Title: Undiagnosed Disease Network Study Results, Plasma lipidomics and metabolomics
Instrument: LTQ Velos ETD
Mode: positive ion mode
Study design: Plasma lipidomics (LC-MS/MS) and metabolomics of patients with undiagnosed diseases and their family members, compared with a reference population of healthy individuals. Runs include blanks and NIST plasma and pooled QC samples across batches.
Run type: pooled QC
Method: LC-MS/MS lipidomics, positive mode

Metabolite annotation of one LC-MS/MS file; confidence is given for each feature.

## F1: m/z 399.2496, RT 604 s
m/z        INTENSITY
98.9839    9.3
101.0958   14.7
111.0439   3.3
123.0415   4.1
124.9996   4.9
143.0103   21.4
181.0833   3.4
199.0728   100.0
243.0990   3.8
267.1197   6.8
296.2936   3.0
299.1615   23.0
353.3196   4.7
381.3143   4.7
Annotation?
C18H39O7P, [M+H]+: Tri(butoxyethyl)phosphate or an isomer (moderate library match). CCCCOCCOP(=O)(OCCOCCCC)OCCOCCCC. Compound class: Organic acids and derivatives / Organic phosphoric acids and derivatives.
Assigned peaks: 98.9839 H4O4P+; 101.0958 C6H13O+; 124.9996 C2H6O4P+; 143.0103 C2H8O5P+; 199.0728 C6H16O5P+; 243.0990 C8H20O6P+; 299.1615 C12H28O6P+

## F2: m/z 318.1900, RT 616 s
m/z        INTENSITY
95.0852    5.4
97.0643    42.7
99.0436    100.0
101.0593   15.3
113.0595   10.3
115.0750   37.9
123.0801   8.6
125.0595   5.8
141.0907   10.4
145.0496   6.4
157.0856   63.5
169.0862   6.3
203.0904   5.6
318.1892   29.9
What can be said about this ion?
The ion is C15H28NO6+.
Assigned peaks: 95.0852 C7H11+; 97.0643 C6H9O+; 99.0436 C5H7O2+; 101.0593 C5H9O2+; 113.0595 C6H9O2+; 115.0750 C6H11O2+; 123.0801 C8H11O+; 125.0595 C7H9O2+; 141.0907 C8H13O2+; 145.0496 C6H9O4+; 157.0856 C8H13O3+; 169.0862 C9H13O3+; 203.0904 C9H15O5+; 318.1892 precursor

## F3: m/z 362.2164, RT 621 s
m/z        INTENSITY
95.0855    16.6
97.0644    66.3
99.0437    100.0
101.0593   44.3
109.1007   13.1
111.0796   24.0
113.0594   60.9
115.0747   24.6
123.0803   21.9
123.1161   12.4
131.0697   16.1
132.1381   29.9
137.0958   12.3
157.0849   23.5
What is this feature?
The ion is C17H32NO7+.
Assigned peaks: 95.0855 C7H11+; 97.0644 C6H9O+; 99.0437 C5H7O2+; 101.0593 C5H9O2+; 109.1007 C8H13+; 111.0796 C7H11O+; 113.0594 C6H9O2+; 115.0747 C6H11O2+; 123.0803 C8H11O+; 123.1161 C9H15+; 131.0697 C6H11O3+; 137.0958 C9H13O+; 157.0849 C8H13O3+

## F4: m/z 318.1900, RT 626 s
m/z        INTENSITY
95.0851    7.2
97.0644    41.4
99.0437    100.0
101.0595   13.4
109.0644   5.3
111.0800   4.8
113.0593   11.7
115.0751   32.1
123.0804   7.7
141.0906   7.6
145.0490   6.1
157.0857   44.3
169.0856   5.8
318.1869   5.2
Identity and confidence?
The ion is C15H28NO6+.
Assigned peaks: 95.0851 C7H11+; 97.0644 C6H9O+; 99.0437 C5H7O2+; 101.0595 C5H9O2+; 109.0644 C7H9O+; 111.0800 C7H11O+; 113.0593 C6H9O2+; 115.0751 C6H11O2+; 123.0804 C8H11O+; 141.0906 C8H13O2+; 145.0490 C6H9O4+; 157.0857 C8H13O3+; 169.0856 C9H13O3+; 318.1869 precursor

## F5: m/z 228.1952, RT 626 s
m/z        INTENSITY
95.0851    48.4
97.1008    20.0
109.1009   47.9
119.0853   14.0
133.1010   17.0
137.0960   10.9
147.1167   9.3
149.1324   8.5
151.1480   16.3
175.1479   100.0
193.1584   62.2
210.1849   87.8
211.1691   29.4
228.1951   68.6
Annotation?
The ion is C13H26NO2+. Likely class: Fatty Acyls.
Assigned peaks: 95.0851 C7H11+; 97.1008 C7H13+; 109.1009 C8H13+; 119.0853 C9H11+; 133.1010 C10H13+; 147.1167 C11H15+; 149.1324 C11H17+; 151.1480 C11H19+; 175.1479 C13H19+; 193.1584 C13H21O+; 210.1849 C13H24NO+; 211.1691 C13H23O2+; 228.1951 precursor

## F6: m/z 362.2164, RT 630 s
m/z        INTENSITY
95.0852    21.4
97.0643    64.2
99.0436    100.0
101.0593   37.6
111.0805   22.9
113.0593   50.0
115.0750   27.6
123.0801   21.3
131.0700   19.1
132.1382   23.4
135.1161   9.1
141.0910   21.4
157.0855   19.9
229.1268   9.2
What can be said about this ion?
The ion is C17H32NO7+.
Assigned peaks: 95.0852 C7H11+; 97.0643 C6H9O+; 99.0436 C5H7O2+; 101.0593 C5H9O2+; 111.0805 C7H11O+; 113.0593 C6H9O2+; 115.0750 C6H11O2+; 123.0801 C8H11O+; 131.0700 C6H11O3+; 135.1161 C10H15+; 141.0910 C8H13O2+; 157.0855 C8H13O3+

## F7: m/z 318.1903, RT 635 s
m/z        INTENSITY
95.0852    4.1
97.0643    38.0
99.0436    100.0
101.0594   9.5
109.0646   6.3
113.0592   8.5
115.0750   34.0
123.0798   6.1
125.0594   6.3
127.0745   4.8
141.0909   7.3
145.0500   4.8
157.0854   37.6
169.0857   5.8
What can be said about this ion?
Ion C15H28NO6+, likely [M+NH4]+ of C15H24O6; structure open.
Assigned peaks: 95.0852 C7H11+; 97.0643 C6H9O+; 99.0436 C5H7O2+; 101.0594 C5H9O2+; 109.0646 C7H9O+; 113.0592 C6H9O2+; 115.0750 C6H11O2+; 123.0798 C8H11O+; 125.0594 C7H9O2+; 127.0745 C7H11O2+; 141.0909 C8H13O2+; 145.0500 C6H9O4+; 157.0854 C8H13O3+; 169.0857 C9H13O3+

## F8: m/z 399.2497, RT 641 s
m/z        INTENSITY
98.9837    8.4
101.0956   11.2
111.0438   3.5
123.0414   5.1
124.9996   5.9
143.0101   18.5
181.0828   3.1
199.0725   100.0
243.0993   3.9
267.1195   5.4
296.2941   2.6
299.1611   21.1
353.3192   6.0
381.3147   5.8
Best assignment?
Tentative: Tri(butoxyethyl)phosphate (C18H39O7P, [M+H]+), CCCCOCCOP(=O)(OCCOCCCC)OCCOCCCC, or a close isomer. Compound class: Organic acids and derivatives > Organic phosphoric acids and derivatives.
Assigned peaks: 98.9837 H4O4P+; 101.0956 C6H13O+; 124.9996 C2H6O4P+; 143.0101 C2H8O5P+; 199.0725 C6H16O5P+; 243.0993 C8H20O6P+; 299.1611 C12H28O6P+

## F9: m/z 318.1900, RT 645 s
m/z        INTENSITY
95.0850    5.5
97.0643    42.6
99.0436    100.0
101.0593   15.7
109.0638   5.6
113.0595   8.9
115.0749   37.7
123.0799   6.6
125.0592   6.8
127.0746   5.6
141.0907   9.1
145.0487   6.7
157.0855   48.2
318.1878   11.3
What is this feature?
The ion is C15H28NO6+.
Assigned peaks: 95.0850 C7H11+; 97.0643 C6H9O+; 99.0436 C5H7O2+; 101.0593 C5H9O2+; 109.0638 C7H9O+; 113.0595 C6H9O2+; 115.0749 C6H11O2+; 123.0799 C8H11O+; 125.0592 C7H9O2+; 127.0746 C7H11O2+; 141.0907 C8H13O2+; 145.0487 C6H9O4+; 157.0855 C8H13O3+; 318.1878 precursor

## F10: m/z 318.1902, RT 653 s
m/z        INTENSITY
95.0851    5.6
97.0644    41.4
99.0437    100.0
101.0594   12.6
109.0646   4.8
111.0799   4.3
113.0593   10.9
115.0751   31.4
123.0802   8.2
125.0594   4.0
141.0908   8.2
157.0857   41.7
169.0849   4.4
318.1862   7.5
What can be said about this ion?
The ion is C15H28NO6+.
Assigned peaks: 95.0851 C7H11+; 97.0644 C6H9O+; 99.0437 C5H7O2+; 101.0594 C5H9O2+; 109.0646 C7H9O+; 111.0799 C7H11O+; 113.0593 C6H9O2+; 115.0751 C6H11O2+; 123.0802 C8H11O+; 125.0594 C7H9O2+; 141.0908 C8H13O2+; 157.0857 C8H13O3+; 169.0849 C9H13O3+

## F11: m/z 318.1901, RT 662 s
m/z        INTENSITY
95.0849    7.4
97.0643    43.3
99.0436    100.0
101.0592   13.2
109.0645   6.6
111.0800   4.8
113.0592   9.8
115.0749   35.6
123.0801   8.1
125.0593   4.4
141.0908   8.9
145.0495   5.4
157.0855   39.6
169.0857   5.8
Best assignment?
The ion is C15H28NO6+.
Assigned peaks: 95.0849 C7H11+; 97.0643 C6H9O+; 99.0436 C5H7O2+; 101.0592 C5H9O2+; 109.0645 C7H9O+; 111.0800 C7H11O+; 113.0592 C6H9O2+; 115.0749 C6H11O2+; 123.0801 C8H11O+; 125.0593 C7H9O2+; 141.0908 C8H13O2+; 145.0495 C6H9O4+; 157.0855 C8H13O3+; 169.0857 C9H13O3+

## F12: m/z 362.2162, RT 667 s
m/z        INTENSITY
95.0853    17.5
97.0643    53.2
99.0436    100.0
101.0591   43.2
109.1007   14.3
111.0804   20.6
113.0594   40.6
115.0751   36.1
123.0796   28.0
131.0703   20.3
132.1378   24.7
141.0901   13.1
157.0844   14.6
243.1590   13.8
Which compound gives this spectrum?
The ion is C17H32NO7+.
Assigned peaks: 95.0853 C7H11+; 97.0643 C6H9O+; 99.0436 C5H7O2+; 101.0591 C5H9O2+; 109.1007 C8H13+; 111.0804 C7H11O+; 113.0594 C6H9O2+; 115.0751 C6H11O2+; 123.0796 C8H11O+; 131.0703 C6H11O3+; 141.0901 C8H13O2+; 243.1590 C13H23O4+

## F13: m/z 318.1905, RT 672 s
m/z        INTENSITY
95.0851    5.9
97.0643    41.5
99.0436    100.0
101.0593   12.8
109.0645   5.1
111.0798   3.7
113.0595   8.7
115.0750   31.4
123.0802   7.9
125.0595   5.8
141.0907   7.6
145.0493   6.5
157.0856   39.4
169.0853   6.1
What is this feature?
Ion C15H28NO6+, likely [M+NH4]+ of C15H24O6; structure open.
Assigned peaks: 95.0851 C7H11+; 97.0643 C6H9O+; 99.0436 C5H7O2+; 101.0593 C5H9O2+; 109.0645 C7H9O+; 113.0595 C6H9O2+; 115.0750 C6H11O2+; 123.0802 C8H11O+; 125.0595 C7H9O2+; 141.0907 C8H13O2+; 145.0493 C6H9O4+; 157.0856 C8H13O3+; 169.0853 C9H13O3+

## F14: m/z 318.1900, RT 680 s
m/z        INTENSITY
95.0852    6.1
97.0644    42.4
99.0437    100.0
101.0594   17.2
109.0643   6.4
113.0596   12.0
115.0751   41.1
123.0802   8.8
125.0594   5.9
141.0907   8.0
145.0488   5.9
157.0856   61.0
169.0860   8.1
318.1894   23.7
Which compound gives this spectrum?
The ion is C15H28NO6+.
Assigned peaks: 95.0852 C7H11+; 97.0644 C6H9O+; 99.0437 C5H7O2+; 101.0594 C5H9O2+; 109.0643 C7H9O+; 113.0596 C6H9O2+; 115.0751 C6H11O2+; 123.0802 C8H11O+; 125.0594 C7H9O2+; 141.0907 C8H13O2+; 145.0488 C6H9O4+; 157.0856 C8H13O3+; 169.0860 C9H13O3+; 318.1894 precursor

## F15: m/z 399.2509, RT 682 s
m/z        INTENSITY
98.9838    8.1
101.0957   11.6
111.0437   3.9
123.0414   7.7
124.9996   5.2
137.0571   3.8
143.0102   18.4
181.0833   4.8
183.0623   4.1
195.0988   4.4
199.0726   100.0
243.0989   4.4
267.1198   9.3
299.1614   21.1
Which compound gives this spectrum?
Formula C18H39O7P, ion [M+H]+. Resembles Tri(butoxyethyl)phosphate (CCCCOCCOP(=O)(OCCOCCCC)OCCOCCCC) but not peak for peak; possibly an isomer.
Assigned peaks: 98.9838 H4O4P+; 101.0957 C6H13O+; 124.9996 C2H6O4P+; 143.0102 C2H8O5P+; 199.0726 C6H16O5P+; 243.0989 C8H20O6P+; 299.1614 C12H28O6P+

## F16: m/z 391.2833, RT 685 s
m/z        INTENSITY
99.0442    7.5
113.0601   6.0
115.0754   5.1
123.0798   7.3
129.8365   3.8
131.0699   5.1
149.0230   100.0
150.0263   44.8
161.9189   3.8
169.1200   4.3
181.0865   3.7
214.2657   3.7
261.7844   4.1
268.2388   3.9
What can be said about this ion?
The ion is C24H39O4+. Likely class: Benzene and substituted derivatives.
Candidates for C24H38O4 [M+H]+, with the chance of each: Diisooctyl phthalate, CC(C)CCCCCOC(=O)c1ccccc1C(=O)OCCCCCC(C)C 6%; Dioctyl Phthalate, CCCCCCCCOC(=O)c1ccccc1C(=O)OCCCCCCCC 5%; Di-n-2-propylpentylphthalate, CCCC(CCC)COC(=O)c1ccccc1C(=O)OCC(CCC)CCC 4%; not listed 85%
Assigned peaks: 99.0442 C5H7O2+; 113.0601 C6H9O2+; 115.0754 C6H11O2+; 123.0798 C8H11O+; 131.0699 C6H11O3+; 149.0230 C8H5O3+

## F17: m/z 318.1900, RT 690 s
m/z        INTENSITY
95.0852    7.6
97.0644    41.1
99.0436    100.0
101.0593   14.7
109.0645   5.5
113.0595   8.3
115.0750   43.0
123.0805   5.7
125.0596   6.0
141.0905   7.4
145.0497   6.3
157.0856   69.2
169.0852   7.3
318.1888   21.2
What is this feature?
The ion is C15H28NO6+.
Assigned peaks: 95.0852 C7H11+; 97.0644 C6H9O+; 99.0436 C5H7O2+; 101.0593 C5H9O2+; 109.0645 C7H9O+; 113.0595 C6H9O2+; 115.0750 C6H11O2+; 123.0805 C8H11O+; 125.0596 C7H9O2+; 141.0905 C8H13O2+; 145.0497 C6H9O4+; 157.0856 C8H13O3+; 169.0852 C9H13O3+; 318.1888 precursor

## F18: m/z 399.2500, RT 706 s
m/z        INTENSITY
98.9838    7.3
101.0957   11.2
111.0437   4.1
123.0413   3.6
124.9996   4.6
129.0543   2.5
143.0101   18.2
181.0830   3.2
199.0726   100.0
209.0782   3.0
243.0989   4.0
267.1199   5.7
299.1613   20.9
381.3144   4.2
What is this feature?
[M+H]+ of C18H39O7P. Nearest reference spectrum Tri(butoxyethyl)phosphate, CCCCOCCOP(=O)(OCCOCCCC)OCCOCCCC; the fit is partial, so an isomer is as likely.
Assigned peaks: 98.9838 H4O4P+; 101.0957 C6H13O+; 124.9996 C2H6O4P+; 143.0101 C2H8O5P+; 199.0726 C6H16O5P+; 243.0989 C8H20O6P+; 299.1613 C12H28O6P+

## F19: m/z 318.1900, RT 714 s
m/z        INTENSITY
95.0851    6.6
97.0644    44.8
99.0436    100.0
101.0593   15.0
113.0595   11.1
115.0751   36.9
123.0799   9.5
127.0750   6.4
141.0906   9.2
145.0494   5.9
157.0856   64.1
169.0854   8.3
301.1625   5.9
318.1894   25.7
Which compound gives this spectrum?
The ion is C15H28NO6+.
Assigned peaks: 95.0851 C7H11+; 97.0644 C6H9O+; 99.0436 C5H7O2+; 101.0593 C5H9O2+; 113.0595 C6H9O2+; 115.0751 C6H11O2+; 123.0799 C8H11O+; 127.0750 C7H11O2+; 141.0906 C8H13O2+; 145.0494 C6H9O4+; 157.0856 C8H13O3+; 169.0854 C9H13O3+; 301.1625 C15H25O6+; 318.1894 precursor

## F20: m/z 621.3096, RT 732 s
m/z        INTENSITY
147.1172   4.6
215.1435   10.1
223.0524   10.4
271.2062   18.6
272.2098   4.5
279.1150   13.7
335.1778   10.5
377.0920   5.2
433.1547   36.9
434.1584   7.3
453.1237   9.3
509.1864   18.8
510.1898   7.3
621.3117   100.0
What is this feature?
Ion C33H51O7P2+, likely [M+H]+ of C33H50O7P2; structure open.
Candidates for C33H50O7P2 [M+H]+, with the chance of each: CC(C)(C)c1ccc(OP2OCC3(CO2)COP(=O)(Oc2ccc(C(C)(C)C)cc2C(C)(C)C)OC3)c(C(C)(C)C)c1 30%; CC(C)(C)c1ccc(OP2(=O)OCC3(CO2)COP(=O)(c2ccc(C(C)(C)C)cc2C(C)(C)C)OC3)c(C(C)(C)C)c1 (in silico) 4%; not listed 66%
Assigned peaks: 147.1172 C11H15+; 215.1435 C15H19O+; 223.0524 C11H12O3P+; 271.2062 C19H27O+; 377.0920 C15H23O7P2+; 433.1547 C19H31O7P2+; 453.1237 C21H27O7P2+; 509.1864 C25H35O7P2+; 621.3117 precursor

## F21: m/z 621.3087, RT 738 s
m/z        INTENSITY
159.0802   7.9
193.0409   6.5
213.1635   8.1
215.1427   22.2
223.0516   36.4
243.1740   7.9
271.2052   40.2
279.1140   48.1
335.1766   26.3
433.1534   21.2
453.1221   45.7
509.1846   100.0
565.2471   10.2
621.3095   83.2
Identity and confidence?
Ion C33H51O7P2+, likely [M+H]+ of C33H50O7P2; structure open. Likely class: Benzene and substituted derivatives.
Candidates for C33H50O7P2 [M+H]+, with the chance of each: CC(C)(C)c1ccc(OP2OCC3(CO2)COP(=O)(Oc2ccc(C(C)(C)C)cc2C(C)(C)C)OC3)c(C(C)(C)C)c1 30%; CC(C)(C)c1ccc(OP2(=O)OCC3(CO2)COP(=O)(c2ccc(C(C)(C)C)cc2C(C)(C)C)OC3)c(C(C)(C)C)c1 (in silico) 4%; not listed 66%
Assigned peaks: 159.0802 C11H11O+; 213.1635 C16H21+; 215.1427 C15H19O+; 223.0516 C11H12O3P+; 243.1740 C17H23O+; 271.2052 C19H27O+; 279.1140 C15H20O3P+; 335.1766 C19H28O3P+; 433.1534 C19H31O7P2+; 453.1221 C21H27O7P2+; 509.1846 C25H35O7P2+; 565.2471 C29H43O7P2+; 621.3095 precursor

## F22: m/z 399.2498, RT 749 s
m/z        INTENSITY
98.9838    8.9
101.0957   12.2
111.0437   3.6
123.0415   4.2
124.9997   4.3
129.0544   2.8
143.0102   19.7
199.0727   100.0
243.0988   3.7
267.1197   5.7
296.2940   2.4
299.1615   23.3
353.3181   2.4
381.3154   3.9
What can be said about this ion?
C18H39O7P, [M+H]+: Tri(butoxyethyl)phosphate or an isomer (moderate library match). CCCCOCCOP(=O)(OCCOCCCC)OCCOCCCC. Compound class: Organic acids and derivatives / Organic phosphoric acids and derivatives.
Assigned peaks: 98.9838 H4O4P+; 101.0957 C6H13O+; 124.9997 C2H6O4P+; 143.0102 C2H8O5P+; 199.0727 C6H16O5P+; 243.0988 C8H20O6P+; 299.1615 C12H28O6P+

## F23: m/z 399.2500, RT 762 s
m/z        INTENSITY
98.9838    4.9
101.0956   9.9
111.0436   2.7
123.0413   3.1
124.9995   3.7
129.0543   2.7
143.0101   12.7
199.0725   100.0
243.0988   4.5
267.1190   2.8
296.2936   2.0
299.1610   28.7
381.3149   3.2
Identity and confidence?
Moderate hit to Tri(butoxyethyl)phosphate, CCCCOCCOP(=O)(OCCOCCCC)OCCOCCCC; C18H39O7P as [M+H]+. The formula is firmer than the structure.
Assigned peaks: 98.9838 H4O4P+; 101.0956 C6H13O+; 124.9995 C2H6O4P+; 143.0101 C2H8O5P+; 199.0725 C6H16O5P+; 243.0988 C8H20O6P+; 299.1610 C12H28O6P+

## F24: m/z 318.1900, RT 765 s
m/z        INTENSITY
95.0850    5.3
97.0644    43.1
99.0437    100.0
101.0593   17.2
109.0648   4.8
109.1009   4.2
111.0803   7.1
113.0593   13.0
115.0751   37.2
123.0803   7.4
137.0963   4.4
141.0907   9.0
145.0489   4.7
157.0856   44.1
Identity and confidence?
The ion is C15H28NO6+.
Assigned peaks: 95.0850 C7H11+; 97.0644 C6H9O+; 99.0437 C5H7O2+; 101.0593 C5H9O2+; 109.0648 C7H9O+; 109.1009 C8H13+; 111.0803 C7H11O+; 113.0593 C6H9O2+; 115.0751 C6H11O2+; 123.0803 C8H11O+; 137.0963 C9H13O+; 141.0907 C8H13O2+; 145.0489 C6H9O4+; 157.0856 C8H13O3+

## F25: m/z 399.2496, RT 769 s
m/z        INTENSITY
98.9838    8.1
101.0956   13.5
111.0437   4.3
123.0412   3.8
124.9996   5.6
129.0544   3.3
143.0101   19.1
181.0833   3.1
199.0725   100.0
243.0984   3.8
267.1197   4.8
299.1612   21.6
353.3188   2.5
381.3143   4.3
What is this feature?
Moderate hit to Tri(butoxyethyl)phosphate, O(CCCC)CCOP(=O)(OCCOCCCC)OCCOCCCC; C18H39O7P as [M+H]+. The formula is firmer than the structure. Compound class: Organic phosphoric acids and derivatives.
Assigned peaks: 98.9838 H4O4P+; 101.0956 C6H13O+; 124.9996 C2H6O4P+; 143.0101 C2H8O5P+; 199.0725 C6H16O5P+; 243.0984 C8H20O6P+; 299.1612 C12H28O6P+

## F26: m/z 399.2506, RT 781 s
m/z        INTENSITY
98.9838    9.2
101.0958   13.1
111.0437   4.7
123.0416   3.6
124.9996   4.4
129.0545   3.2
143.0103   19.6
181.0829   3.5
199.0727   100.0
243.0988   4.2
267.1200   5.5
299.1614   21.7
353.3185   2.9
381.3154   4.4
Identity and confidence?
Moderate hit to Tri(butoxyethyl)phosphate, CCCCOCCOP(=O)(OCCOCCCC)OCCOCCCC; C18H39O7P as [M+H]+. The formula is firmer than the structure. Class: Organic acids and derivatives / Organic phosphoric acids and derivatives.
Assigned peaks: 98.9838 H4O4P+; 101.0958 C6H13O+; 124.9996 C2H6O4P+; 143.0103 C2H8O5P+; 199.0727 C6H16O5P+; 243.0988 C8H20O6P+; 299.1614 C12H28O6P+

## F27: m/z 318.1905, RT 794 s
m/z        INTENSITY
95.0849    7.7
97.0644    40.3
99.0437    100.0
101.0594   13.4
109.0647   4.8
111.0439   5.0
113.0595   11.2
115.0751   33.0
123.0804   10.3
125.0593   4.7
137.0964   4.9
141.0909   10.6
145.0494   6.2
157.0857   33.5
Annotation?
Ion C15H28NO6+, likely [M+NH4]+ of C15H24O6; structure open.
Assigned peaks: 95.0849 C7H11+; 97.0644 C6H9O+; 99.0437 C5H7O2+; 101.0594 C5H9O2+; 109.0647 C7H9O+; 111.0439 C6H7O2+; 113.0595 C6H9O2+; 115.0751 C6H11O2+; 123.0804 C8H11O+; 125.0593 C7H9O2+; 137.0964 C9H13O+; 141.0909 C8H13O2+; 145.0494 C6H9O4+; 157.0857 C8H13O3+

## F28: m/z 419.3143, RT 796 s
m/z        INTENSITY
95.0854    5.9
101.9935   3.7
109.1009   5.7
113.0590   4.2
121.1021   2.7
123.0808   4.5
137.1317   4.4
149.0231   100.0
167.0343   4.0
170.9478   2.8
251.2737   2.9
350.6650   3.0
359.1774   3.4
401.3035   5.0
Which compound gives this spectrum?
The ion is C26H43O4+. Likely class: Benzene and substituted derivatives.
Assigned peaks: 95.0854 C7H11+; 109.1009 C8H13+; 113.0590 C6H9O2+; 123.0808 C8H11O+; 137.1317 C10H17+; 149.0231 C8H5O3+; 167.0343 C8H7O4+; 401.3035 C26H41O3+

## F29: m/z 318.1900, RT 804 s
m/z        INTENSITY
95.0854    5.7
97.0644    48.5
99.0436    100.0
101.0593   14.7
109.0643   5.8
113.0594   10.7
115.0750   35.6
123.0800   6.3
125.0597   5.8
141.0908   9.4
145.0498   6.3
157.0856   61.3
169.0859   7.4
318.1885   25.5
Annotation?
The ion is C15H28NO6+.
Assigned peaks: 95.0854 C7H11+; 97.0644 C6H9O+; 99.0436 C5H7O2+; 101.0593 C5H9O2+; 109.0643 C7H9O+; 113.0594 C6H9O2+; 115.0750 C6H11O2+; 123.0800 C8H11O+; 125.0597 C7H9O2+; 141.0908 C8H13O2+; 145.0498 C6H9O4+; 157.0856 C8H13O3+; 169.0859 C9H13O3+; 318.1885 precursor

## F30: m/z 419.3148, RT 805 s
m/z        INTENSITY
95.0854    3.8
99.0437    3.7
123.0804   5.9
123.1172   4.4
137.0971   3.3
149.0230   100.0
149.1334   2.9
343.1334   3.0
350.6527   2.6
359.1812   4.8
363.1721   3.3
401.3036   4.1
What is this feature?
The ion is C26H43O4+. Likely class: Benzene and substituted derivatives.
Assigned peaks: 123.0804 C8H11O+; 123.1172 C9H15+; 149.0230 C8H5O3+; 401.3036 C26H41O3+

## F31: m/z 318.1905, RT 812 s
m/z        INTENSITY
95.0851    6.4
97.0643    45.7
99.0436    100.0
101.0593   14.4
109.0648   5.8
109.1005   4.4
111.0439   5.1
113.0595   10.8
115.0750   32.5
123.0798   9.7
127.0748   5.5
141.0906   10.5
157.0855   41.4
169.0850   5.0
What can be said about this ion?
The ion is C15H28NO6+.
Assigned peaks: 95.0851 C7H11+; 97.0643 C6H9O+; 99.0436 C5H7O2+; 101.0593 C5H9O2+; 109.0648 C7H9O+; 109.1005 C8H13+; 111.0439 C6H7O2+; 113.0595 C6H9O2+; 115.0750 C6H11O2+; 123.0798 C8H11O+; 127.0748 C7H11O2+; 141.0906 C8H13O2+; 157.0855 C8H13O3+; 169.0850 C9H13O3+

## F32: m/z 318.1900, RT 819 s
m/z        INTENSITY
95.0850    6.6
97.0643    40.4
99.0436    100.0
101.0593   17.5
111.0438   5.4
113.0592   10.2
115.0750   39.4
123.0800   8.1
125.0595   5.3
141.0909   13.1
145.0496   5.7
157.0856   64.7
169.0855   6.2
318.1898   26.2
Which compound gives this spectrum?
The ion is C15H28NO6+.
Assigned peaks: 95.0850 C7H11+; 97.0643 C6H9O+; 99.0436 C5H7O2+; 101.0593 C5H9O2+; 111.0438 C6H7O2+; 113.0592 C6H9O2+; 115.0750 C6H11O2+; 123.0800 C8H11O+; 125.0595 C7H9O2+; 141.0909 C8H13O2+; 145.0496 C6H9O4+; 157.0856 C8H13O3+; 169.0855 C9H13O3+; 318.1898 precursor

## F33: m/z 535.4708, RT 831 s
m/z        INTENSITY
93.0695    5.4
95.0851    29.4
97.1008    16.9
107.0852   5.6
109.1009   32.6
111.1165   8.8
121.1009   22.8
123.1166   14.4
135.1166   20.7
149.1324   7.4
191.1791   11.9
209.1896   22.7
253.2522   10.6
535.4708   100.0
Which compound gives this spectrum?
The ion is C34H63O4+. Likely class: Glycerolipids.
Assigned peaks: 93.0695 C7H9+; 95.0851 C7H11+; 97.1008 C7H13+; 107.0852 C8H11+; 109.1009 C8H13+; 111.1165 C8H15+; 121.1009 C9H13+; 123.1166 C9H15+; 135.1166 C10H15+; 149.1324 C11H17+; 191.1791 C14H23+; 209.1896 C14H25O+; 253.2522 C17H33O+; 535.4708 precursor
